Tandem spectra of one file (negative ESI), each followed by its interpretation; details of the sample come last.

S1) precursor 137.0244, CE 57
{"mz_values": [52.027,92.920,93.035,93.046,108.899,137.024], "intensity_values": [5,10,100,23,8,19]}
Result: The ion is C7H5O3-. Confidence 0.99. RT = 86 s.
Annotated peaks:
- 93.035 C6H5O- (CO2 lost)
- 137.024 C7H5O3- (precursor)

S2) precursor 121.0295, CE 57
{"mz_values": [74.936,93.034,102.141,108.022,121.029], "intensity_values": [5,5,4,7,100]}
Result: Likely formula C7H6O2 ([M-H]-, ion C7H5O2-). Confidence 0.96. RT = 81 s.
Annotated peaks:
- 93.034 C6H5O- (CO lost)
- 108.022 C6H4O2-•
- 121.029 C7H5O2- (precursor)
Ranked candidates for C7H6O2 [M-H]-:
- 2-Hydroxybenzaldehyde, O=Cc1ccccc1O (48%)
- 3-Hydroxybenzaldehyde, O=Cc1cccc(O)c1 (5%)
- none of these (47%)

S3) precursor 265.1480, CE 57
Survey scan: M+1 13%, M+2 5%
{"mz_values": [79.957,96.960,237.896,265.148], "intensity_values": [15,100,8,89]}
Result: [M-H]- of C12H26O4S: Dodecyl sulfate, CCCCCCCCCCCCOS(=O)(=O)O, or an isomer much like it. Likely class: Organic sulfuric acids and derivatives. Confidence 0.91. RT = 75 s.
Annotated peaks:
- 96.960 HO4S-
- 265.148 C12H25O4S- (precursor)
Ranked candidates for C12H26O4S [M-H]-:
- Dodecyl sulfate, CCCCCCCCCCCCOS(=O)(=O)O (91%)
- none of these (9%)

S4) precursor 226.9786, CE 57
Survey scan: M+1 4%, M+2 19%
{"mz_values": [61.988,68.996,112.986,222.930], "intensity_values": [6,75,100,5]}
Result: The ion is C4HF6O4-. Confidence 0.95. RT = 77 s.
Annotated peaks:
- 68.996 CF3-
- 112.986 C2F3O2-

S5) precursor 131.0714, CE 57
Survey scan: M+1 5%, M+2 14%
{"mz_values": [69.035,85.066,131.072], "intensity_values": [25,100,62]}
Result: The ion is C6H11O3-. Likely class: Fatty Acyls. Confidence 1.00. RT = 107 s.
Annotated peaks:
- 69.035 C4H5O- (C2H6O2 lost)
- 85.066 C5H9O- (CH2O2 lost)
- 131.072 C6H11O3- (precursor)

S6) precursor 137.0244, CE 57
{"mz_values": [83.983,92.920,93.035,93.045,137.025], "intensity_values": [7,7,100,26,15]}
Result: The ion is C7H5O3-. Confidence 0.99. RT = 95 s.
Annotated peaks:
- 93.035 C6H5O- (CO2 lost)
- 137.025 C7H5O3- (precursor)

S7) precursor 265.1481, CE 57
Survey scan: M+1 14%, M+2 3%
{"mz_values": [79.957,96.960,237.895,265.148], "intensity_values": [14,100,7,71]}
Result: [M-H]- of C12H26O4S: Dodecyl sulfate, CCCCCCCCCCCCOS(=O)(=O)O, or an isomer much like it. Likely class: Organic sulfuric acids and derivatives. Confidence 0.90. RT = 69 s.
Annotated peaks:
- 96.960 HO4S-
- 265.148 C12H25O4S- (precursor)
Ranked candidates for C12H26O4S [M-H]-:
- Dodecyl sulfate, CCCCCCCCCCCCOS(=O)(=O)O (90%)
- none of these (10%)

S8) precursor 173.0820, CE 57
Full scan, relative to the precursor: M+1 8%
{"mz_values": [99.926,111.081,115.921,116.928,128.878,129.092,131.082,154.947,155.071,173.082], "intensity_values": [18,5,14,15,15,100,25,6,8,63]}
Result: Likely formula C8H14O4 ([M-H]-, ion C8H13O4-). Confidence 0.98. RT = 107 s.
Annotated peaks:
- 129.092 C7H13O2- (CO2 lost)
- 155.071 C8H11O3- (H2O lost)
- 173.082 C8H13O4- (precursor)
Ranked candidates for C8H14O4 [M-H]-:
- 2-Propylglutaric acid, CCCC(CCC(=O)O)C(=O)O (18%)
- none of these (82%)

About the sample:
Organism listed for the study: Eggerthella lenta
Acquired on: Thermo Q Exactive HF hybrid Orbitrap
Sample: time point: TP3; sample: R_c_TP3i_1; time: 44; material: Bacterial culture supernatant; strain: c; arg group: R
Study: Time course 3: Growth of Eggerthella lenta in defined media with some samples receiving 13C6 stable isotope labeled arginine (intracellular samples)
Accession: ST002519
